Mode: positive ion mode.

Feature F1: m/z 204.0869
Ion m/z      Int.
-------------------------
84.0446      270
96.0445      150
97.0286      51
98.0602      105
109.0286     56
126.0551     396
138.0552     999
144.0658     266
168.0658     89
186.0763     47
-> C8H15NO6, seen as [M+H-H2O]+. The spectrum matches N-acetylglucosamine, O=C(C)NC1C(O)OC(CO)C(O)C1O (MSI level 2). Alternative with the same formula: N-Acetyl-D-Mannosamine (CC(O)=NC(C=O)C(O)C(O)C(O)CO). (Organic oxygen compounds / Organooxygen compounds). Retention 288 s.
Peak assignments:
- 84.0446: C4H6NO+
- 96.0445: C5H6NO+
- 97.0286: C5H5O2+
- 98.0602: C5H8NO+
- 109.0286: C6H5O2+ (loss of C2H9NO3)
- 126.0551: C6H8NO2+ (loss of C2H6O3)
- 138.0552: C7H8NO2+ (loss of CH6O3)
- 144.0658: C6H10NO3+ (loss of C2H4O2)
- 168.0658: C8H10NO3+ (loss of 2 H2O)
- 186.0763: C8H12NO4+ (loss of H2O)

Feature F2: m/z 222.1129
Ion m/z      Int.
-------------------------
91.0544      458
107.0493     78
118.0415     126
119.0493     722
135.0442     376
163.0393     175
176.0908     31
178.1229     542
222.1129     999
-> The ion is C12H16NO3+. Confidence 1.00. Retention 288 s.
Peak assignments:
- 91.0544: C7H7+
- 107.0493: C7H7O+
- 118.0415: C8H6O+•
- 119.0493: C8H7O+
- 135.0442: C8H7O2+ (loss of C4H9NO)
- 163.0393: C9H7O3+ (loss of C3H9N)
- 178.1229: C11H16NO+ (loss of CO2)
- 222.1129: precursor

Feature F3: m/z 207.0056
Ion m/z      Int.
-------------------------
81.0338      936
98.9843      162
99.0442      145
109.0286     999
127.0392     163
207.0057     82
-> The ion is C6H8O6P+. Confidence 1.00. Retention 267 s.
Peak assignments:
- 81.0338: C5H5O+
- 98.9843: H4O4P+
- 99.0442: C5H7O2+
- 109.0286: C6H5O2+ (loss of H3PO4)
- 127.0392: C6H7O3+ (loss of HPO3)
- 207.0057: precursor

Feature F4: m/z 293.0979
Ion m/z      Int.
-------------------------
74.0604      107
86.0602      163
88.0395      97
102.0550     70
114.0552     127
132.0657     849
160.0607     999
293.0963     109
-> C10H16N2O8, seen as [M+H]+. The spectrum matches EDTA, O=C(O)CN(CCN(CC(=O)O)CC(=O)O)CC(=O)O (MSI level 2). A positional isomer or stereoisomer could give the same spectrum. Retention 274 s.
Peak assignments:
- 74.0604: C3H8NO+
- 86.0602: C4H8NO+
- 88.0395: C3H6NO2+
- 102.0550: C4H8NO2+
- 114.0552: C5H8NO2+
- 132.0657: C5H10NO3+
- 160.0607: C6H10NO4+ from *CCN(CC(=O)O)CC(=O)O
- 293.0963: precursor

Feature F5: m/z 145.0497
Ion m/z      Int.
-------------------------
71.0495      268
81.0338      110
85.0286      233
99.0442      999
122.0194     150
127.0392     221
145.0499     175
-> The ion is C6H9O4+. Confidence 1.00. Retention 284 s.
Peak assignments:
- 71.0495: C4H7O+ (loss of C2H2O3)
- 81.0338: C5H5O+ (loss of CH2O2 + H2O)
- 85.0286: C4H5O2+ (loss of C2H4O2)
- 99.0442: C5H7O2+ (loss of CH2O2)
- 127.0392: C6H7O3+ (loss of H2O)
- 145.0499: precursor

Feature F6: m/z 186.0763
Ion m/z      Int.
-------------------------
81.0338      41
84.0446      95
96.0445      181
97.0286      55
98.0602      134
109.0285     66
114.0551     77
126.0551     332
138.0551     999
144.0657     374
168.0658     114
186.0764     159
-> The ion is C8H12NO4+. Likely class: Organooxygen compounds. Confidence 1.00. Retention 285 s.
Peak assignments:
- 81.0338: C5H5O+
- 84.0446: C4H6NO+
- 96.0445: C5H6NO+ (loss of C3H6O3)
- 97.0286: C5H5O2+ (loss of C3H7NO2)
- 98.0602: C5H8NO+ (loss of C3H4O3)
- 109.0285: C6H5O2+ (loss of C2H7NO2)
- 114.0551: C5H8NO2+ (loss of C3H4O2)
- 126.0551: C6H8NO2+ (loss of C2H4O2)
- 138.0551: C7H8NO2+ (loss of CH4O2)
- 144.0657: C6H10NO3+ (loss of C2H2O)
- 168.0658: C8H10NO3+ (loss of H2O)
- 186.0764: precursor
Candidates, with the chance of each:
- 0.30 N-acetylglucosamine, CC(=O)NC1C(O)OC(CO)C(O)C1O as [M+H-2H2O]+
- 0.13 N-Acetyl-D-Mannosamine, CC(=O)NC(C=O)C(O)C(O)C(O)CO as [M+H-2H2O]+
- 0.09 CC(=O)NC1C2OCC(O2)C(O)C1O as [M+H-H2O]+
- 0.08 2-Acetamidoglucal, CC(=O)NC1=COC(CO)C(O)C1O as [M+H-H2O]+
- 0.06 CC(=O)NC1=CC(O)C(CO)OC1O as [M+H-H2O]+
- 0.34 none of these

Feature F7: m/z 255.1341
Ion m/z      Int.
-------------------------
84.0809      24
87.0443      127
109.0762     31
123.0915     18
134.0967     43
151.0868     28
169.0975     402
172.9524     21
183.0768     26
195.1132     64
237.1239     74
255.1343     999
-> The ion is C12H19N2O4+. Confidence 0.99. Retention 298 s.
Peak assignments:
- 84.0809: C5H10N+
- 87.0443: C4H7O2+
- 109.0762: C6H9N2+
- 123.0915: C7H11N2+
- 134.0967: C9H12N+
- 151.0868: C8H11N2O+
- 169.0975: C8H13N2O2+ (loss of C4H6O2)
- 183.0768: C8H11N2O3+ (loss of C4H8O)
- 195.1132: C10H15N2O2+ (loss of C2H4O2)
- 237.1239: C12H17N2O3+ (loss of H2O)
- 255.1343: precursor

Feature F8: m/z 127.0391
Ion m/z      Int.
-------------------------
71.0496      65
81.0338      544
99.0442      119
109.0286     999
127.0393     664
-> The ion is C6H7O3+. Possibly formed in the source. Confidence 1.00. Retention 283 s.
Peak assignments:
- 71.0496: C4H7O+ (loss of C2O2)
- 81.0338: C5H5O+ (loss of CH2O2)
- 99.0442: C5H7O2+ (loss of CO)
- 109.0286: C6H5O2+ (loss of H2O)
- 127.0393: precursor

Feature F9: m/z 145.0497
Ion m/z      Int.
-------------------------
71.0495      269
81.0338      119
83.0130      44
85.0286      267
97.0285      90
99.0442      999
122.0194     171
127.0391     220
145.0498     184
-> The ion is C6H9O4+. Confidence 1.00. Retention 266 s.
Peak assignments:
- 71.0495: C4H7O+ (loss of C2H2O3)
- 81.0338: C5H5O+ (loss of CH2O2 + H2O)
- 83.0130: C4H3O2+ (loss of C2H6O2)
- 85.0286: C4H5O2+ (loss of C2H4O2)
- 97.0285: C5H5O2+ (loss of CH4O2)
- 99.0442: C5H7O2+ (loss of CH2O2)
- 127.0391: C6H7O3+ (loss of H2O)
- 145.0498: precursor

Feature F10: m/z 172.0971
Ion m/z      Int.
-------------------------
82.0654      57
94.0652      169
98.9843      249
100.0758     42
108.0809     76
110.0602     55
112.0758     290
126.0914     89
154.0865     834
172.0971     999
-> Likely formula C8H13NO3 ([M+H]+, ion C8H14NO3+). Confidence 0.81. Retention 303 s.
Peak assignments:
- 82.0654: C5H8N+ (loss of C3H6O3)
- 94.0652: C6H8N+ (loss of C2H6O3)
- 100.0758: C5H10NO+ (loss of C3H4O2)
- 108.0809: C7H10N+ (loss of CH2O2 + H2O)
- 110.0602: C6H8NO+ (loss of C2H6O2)
- 112.0758: C6H10NO+ (loss of C2H4O2)
- 126.0914: C7H12NO+ (loss of CH2O2)
- 154.0865: C8H12NO2+ (loss of H2O)
- 172.0971: precursor

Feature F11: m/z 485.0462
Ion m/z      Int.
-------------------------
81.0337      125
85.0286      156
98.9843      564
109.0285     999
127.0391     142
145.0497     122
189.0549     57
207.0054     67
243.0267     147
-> The ion is C12H23O16P2+. Confidence 0.92. Retention 276 s.
Peak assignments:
- 81.0337: C5H5O+
- 85.0286: C4H5O2+
- 98.9843: H4O4P+
- 109.0285: C6H5O2+
- 127.0391: C6H7O3+
- 145.0497: C6H9O4+
- 189.0549: C11H9O3+
- 207.0054: C6H8O6P+
- 243.0267: C6H12O8P+
Candidates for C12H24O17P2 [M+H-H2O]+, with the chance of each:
- 0.14 O=P(O)(O)OCC1OC(OC2C(COP(=O)(O)O)OC(O)C(O)C2O)C(O)C(O)C1O
- 0.10 O=P(O)(O)OCC1OC(OP(=O)(O)OCC2OC(O)C(O)C(O)C2O)C(O)C(O)C1O
- 0.76 none of these

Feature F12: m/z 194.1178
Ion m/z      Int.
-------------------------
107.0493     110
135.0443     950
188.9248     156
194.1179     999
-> The ion is C11H16NO2+. Confidence 0.99. Retention 297 s.
Peak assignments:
- 107.0493: C7H7O+ (loss of C4H9NO)
- 135.0443: C8H7O2+ (loss of C3H9N)
- 194.1179: precursor

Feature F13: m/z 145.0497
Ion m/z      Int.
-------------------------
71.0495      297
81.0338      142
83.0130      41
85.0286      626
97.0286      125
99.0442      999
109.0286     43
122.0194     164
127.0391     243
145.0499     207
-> The ion is C6H9O4+. Confidence 1.00. Retention 275 s.
Peak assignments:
- 71.0495: C4H7O+ (loss of C2H2O3)
- 81.0338: C5H5O+ (loss of CH2O2 + H2O)
- 83.0130: C4H3O2+ (loss of C2H6O2)
- 85.0286: C4H5O2+ (loss of C2H4O2)
- 97.0286: C5H5O2+ (loss of CH4O2)
- 99.0442: C5H7O2+ (loss of CH2O2)
- 109.0286: C6H5O2+ (loss of 2 H2O)
- 127.0391: C6H7O3+ (loss of H2O)
- 145.0499: precursor

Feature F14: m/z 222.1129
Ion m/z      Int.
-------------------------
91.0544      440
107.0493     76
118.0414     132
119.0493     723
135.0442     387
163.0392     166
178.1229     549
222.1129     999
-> The ion is C12H16NO3+. Confidence 1.00. Retention 279 s.
Peak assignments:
- 91.0544: C7H7+
- 107.0493: C7H7O+
- 118.0414: C8H6O+•
- 119.0493: C8H7O+
- 135.0442: C8H7O2+ (loss of C4H9NO)
- 163.0392: C9H7O3+ (loss of C3H9N)
- 178.1229: C11H16NO+ (loss of CO2)
- 222.1129: precursor

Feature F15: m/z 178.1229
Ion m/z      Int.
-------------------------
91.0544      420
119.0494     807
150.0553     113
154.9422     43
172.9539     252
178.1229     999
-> The ion is C11H16NO+. Confidence 1.00. Retention 302 s.
Peak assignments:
- 91.0544: C7H7+ (loss of C4H9NO)
- 119.0494: C8H7O+ (loss of C3H9N)
- 178.1229: precursor

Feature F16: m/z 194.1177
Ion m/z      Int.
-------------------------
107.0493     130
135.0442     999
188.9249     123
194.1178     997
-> The ion is C11H16NO2+. Confidence 0.99. Retention 267 s.
Peak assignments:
- 107.0493: C7H7O+ (loss of C4H9NO)
- 135.0442: C8H7O2+ (loss of C3H9N)
- 194.1178: precursor

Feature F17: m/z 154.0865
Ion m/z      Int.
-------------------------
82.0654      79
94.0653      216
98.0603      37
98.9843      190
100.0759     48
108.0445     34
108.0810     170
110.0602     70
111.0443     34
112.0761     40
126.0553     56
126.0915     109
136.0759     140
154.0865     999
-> The ion is C8H12NO2+. Confidence 0.99. Retention 296 s.
Peak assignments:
- 82.0654: C5H8N+ (loss of C3H4O2)
- 94.0653: C6H8N+ (loss of C2H4O2)
- 98.0603: C5H8NO+ (loss of C3H4O)
- 100.0759: C5H10NO+ (loss of C3H2O)
- 108.0445: C6H6NO+ (loss of C2H6O)
- 108.0810: C7H10N+ (loss of CH2O2)
- 110.0602: C6H8NO+ (loss of C2H4O)
- 111.0443: C6H7O2+ (loss of C2H5N)
- 112.0761: C6H10NO+ (loss of C2H2O)
- 126.0553: C6H8NO2+ (loss of C2H4)
- 126.0915: C7H12NO+ (loss of CO)
- 136.0759: C8H10NO+ (loss of H2O)
- 154.0865: precursor

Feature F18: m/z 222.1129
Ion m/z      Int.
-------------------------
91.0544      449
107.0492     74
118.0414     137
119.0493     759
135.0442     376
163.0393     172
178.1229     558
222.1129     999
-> The ion is C12H16NO3+. Confidence 1.00. Retention 298 s.
Peak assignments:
- 91.0544: C7H7+
- 107.0492: C7H7O+
- 118.0414: C8H6O+•
- 119.0493: C8H7O+
- 135.0442: C8H7O2+ (loss of C4H9NO)
- 163.0393: C9H7O3+ (loss of C3H9N)
- 178.1229: C11H16NO+ (loss of CO2)
- 222.1129: precursor

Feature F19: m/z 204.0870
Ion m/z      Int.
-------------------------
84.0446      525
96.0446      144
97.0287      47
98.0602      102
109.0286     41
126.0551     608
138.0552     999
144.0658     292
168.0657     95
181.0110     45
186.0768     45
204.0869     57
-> Level 2: N-acetylglucosamine | C8H15NO6 | [M+H-H2O]+ | CC(=O)NC1C(O)OC(CO)C(O)C1O Could also be N-Acetyl-D-Mannosamine (CC(O)=NC(C=O)C(O)C(O)C(O)CO). Belongs to Organooxygen compounds. Retention 299 s.
Peak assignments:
- 84.0446: C4H6NO+
- 96.0446: C5H6NO+
- 97.0287: C5H5O2+
- 98.0602: C5H8NO+
- 109.0286: C6H5O2+ (loss of C2H9NO3)
- 126.0551: C6H8NO2+ (loss of C2H6O3)
- 138.0552: C7H8NO2+ (loss of CH6O3)
- 144.0658: C6H10NO3+ (loss of C2H4O2)
- 168.0657: C8H10NO3+ (loss of 2 H2O)
- 186.0768: C8H12NO4+ (loss of H2O)
- 204.0869: precursor

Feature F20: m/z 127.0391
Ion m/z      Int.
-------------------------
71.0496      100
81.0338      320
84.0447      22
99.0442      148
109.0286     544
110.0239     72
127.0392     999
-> The ion is C6H7O3+. Confidence 1.00. Retention 292 s.
Peak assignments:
- 71.0496: C4H7O+ (loss of C2O2)
- 81.0338: C5H5O+ (loss of CH2O2)
- 99.0442: C5H7O2+ (loss of CO)
- 109.0286: C6H5O2+ (loss of H2O)
- 127.0392: precursor

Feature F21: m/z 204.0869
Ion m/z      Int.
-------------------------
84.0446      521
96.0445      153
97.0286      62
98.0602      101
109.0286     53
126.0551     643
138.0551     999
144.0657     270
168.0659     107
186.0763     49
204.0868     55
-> The ion is C8H14NO5+. Likely class: Organooxygen compounds. Confidence 1.00. Retention 279 s.
Peak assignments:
- 84.0446: C4H6NO+
- 96.0445: C5H6NO+
- 97.0286: C5H5O2+
- 98.0602: C5H8NO+
- 109.0286: C6H5O2+ (loss of C2H9NO3)
- 126.0551: C6H8NO2+ (loss of C2H6O3)
- 138.0551: C7H8NO2+ (loss of CH6O3)
- 144.0657: C6H10NO3+ (loss of C2H4O2)
- 168.0659: C8H10NO3+ (loss of 2 H2O)
- 186.0763: C8H12NO4+ (loss of H2O)
- 204.0868: precursor

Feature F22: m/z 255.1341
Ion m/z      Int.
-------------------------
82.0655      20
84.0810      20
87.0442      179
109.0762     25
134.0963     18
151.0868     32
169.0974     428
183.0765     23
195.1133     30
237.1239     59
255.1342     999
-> The ion is C12H19N2O4+. Confidence 0.99. Retention 289 s.
Peak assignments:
- 82.0655: C5H8N+
- 84.0810: C5H10N+
- 87.0442: C4H7O2+
- 109.0762: C6H9N2+
- 134.0963: C9H12N+
- 151.0868: C8H11N2O+
- 169.0974: C8H13N2O2+ (loss of C4H6O2)
- 183.0765: C8H11N2O3+ (loss of C4H8O)
- 195.1133: C10H15N2O2+ (loss of C2H4O2)
- 237.1239: C12H17N2O3+ (loss of H2O)
- 255.1342: precursor

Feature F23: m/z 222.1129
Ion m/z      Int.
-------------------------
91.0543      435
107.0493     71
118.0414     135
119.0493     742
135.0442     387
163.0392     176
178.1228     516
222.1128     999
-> The ion is C12H16NO3+. Confidence 1.00. Retention 270 s.
Peak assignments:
- 91.0543: C7H7+
- 107.0493: C7H7O+
- 118.0414: C8H6O+•
- 119.0493: C8H7O+
- 135.0442: C8H7O2+ (loss of C4H9NO)
- 163.0392: C9H7O3+ (loss of C3H9N)
- 178.1228: C11H16NO+ (loss of CO2)
- 222.1128: precursor

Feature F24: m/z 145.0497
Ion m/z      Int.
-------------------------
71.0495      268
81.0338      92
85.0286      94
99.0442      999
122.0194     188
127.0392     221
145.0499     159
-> The ion is C6H9O4+. Confidence 1.00. Retention 294 s.
Peak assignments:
- 71.0495: C4H7O+ (loss of C2H2O3)
- 81.0338: C5H5O+ (loss of CH2O2 + H2O)
- 85.0286: C4H5O2+ (loss of C2H4O2)
- 99.0442: C5H7O2+ (loss of CH2O2)
- 127.0392: C6H7O3+ (loss of H2O)
- 145.0499: precursor

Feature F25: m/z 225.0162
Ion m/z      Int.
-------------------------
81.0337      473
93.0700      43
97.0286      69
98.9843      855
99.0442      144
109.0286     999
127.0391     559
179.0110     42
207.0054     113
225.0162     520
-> The ion is C8H10KO5+. This ion alone may not settle the call. Confidence 0.96. Retention 278 s.
Peak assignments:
- 81.0337: C5H5O+
- 97.0286: C5H5O2+
- 98.9843: C2H4KO2+
- 99.0442: C5H7O2+
- 109.0286: C6H5O2+
- 127.0391: C6H7O3+ (loss of C2H3KO2)
- 179.0110: C7H8KO3+ (loss of CH2O2)
- 207.0054: C8H8KO4+ (loss of H2O)
- 225.0162: precursor

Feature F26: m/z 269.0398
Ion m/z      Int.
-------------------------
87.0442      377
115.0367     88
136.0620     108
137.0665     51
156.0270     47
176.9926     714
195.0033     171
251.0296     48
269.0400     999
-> Likely formula C6H15O8P ([M+Na]+, ion C6H15NaO8P+). Confidence 0.94. Retention 302 s.
Peak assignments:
- 87.0442: C4H7O2+
- 115.0367: C3H8NaO3+
- 176.9926: C3H7NaO5P+ (loss of C3H8O3)
- 195.0033: C3H9NaO6P+ (loss of C3H6O2)
- 251.0296: C6H13NaO7P+ (loss of H2O)
- 269.0400: precursor
Candidates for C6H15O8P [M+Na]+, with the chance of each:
- 0.51 glycero-3-phospho-(1'-glycerol), O=P(O)(OCC(O)CO)OCC(O)CO
- 0.07 bis(1,3-dihydroxypropan-2-yl) hydrogen phosphate, O=P(O)(OC(CO)CO)OC(CO)CO
- 0.04 O=P(O)(OCC(O)CO)OC(CO)CO
- 0.38 none of these

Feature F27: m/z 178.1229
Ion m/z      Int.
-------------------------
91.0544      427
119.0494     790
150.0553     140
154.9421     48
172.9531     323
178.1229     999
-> The ion is C11H16NO+. Confidence 1.00. Retention 293 s.
Peak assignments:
- 91.0544: C7H7+ (loss of C4H9NO)
- 119.0494: C8H7O+ (loss of C3H9N)
- 178.1229: precursor

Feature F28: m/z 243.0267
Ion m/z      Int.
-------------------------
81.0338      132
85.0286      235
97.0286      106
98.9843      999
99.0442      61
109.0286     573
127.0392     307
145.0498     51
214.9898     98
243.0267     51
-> The ion is C6H12O8P+. Likely class: Organooxygen compounds. Confidence 1.00. Retention 286 s.
Peak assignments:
- 81.0338: C5H5O+
- 85.0286: C4H5O2+
- 97.0286: C5H5O2+
- 98.9843: H4O4P+
- 99.0442: C5H7O2+
- 109.0286: C6H5O2+
- 127.0392: C6H7O3+
- 145.0498: C6H9O4+ (loss of H3PO4)
- 243.0267: precursor

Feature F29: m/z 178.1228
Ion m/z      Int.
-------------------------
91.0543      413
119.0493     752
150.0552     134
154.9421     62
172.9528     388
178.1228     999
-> The ion is C11H16NO+. Confidence 1.00. Retention 278 s.
Peak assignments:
- 91.0543: C7H7+ (loss of C4H9NO)
- 119.0493: C8H7O+ (loss of C3H9N)
- 178.1228: precursor

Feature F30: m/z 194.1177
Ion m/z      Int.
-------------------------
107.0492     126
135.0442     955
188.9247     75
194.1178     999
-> The ion is C11H16NO2+. Confidence 0.99. Retention 277 s.
Peak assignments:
- 107.0492: C7H7O+ (loss of C4H9NO)
- 135.0442: C8H7O2+ (loss of C3H9N)
- 194.1178: precursor

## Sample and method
Species: Penicillium
MS platform: Q Exactive
Run details: extract: methanol-water (1:1); time: 24 h; method: Scherzo column, positive ESI, Q Exactive; material: fungal Mycelia
Project: Tomato Endophyte Positive Mode
Keywords: Tomato, Endophyte
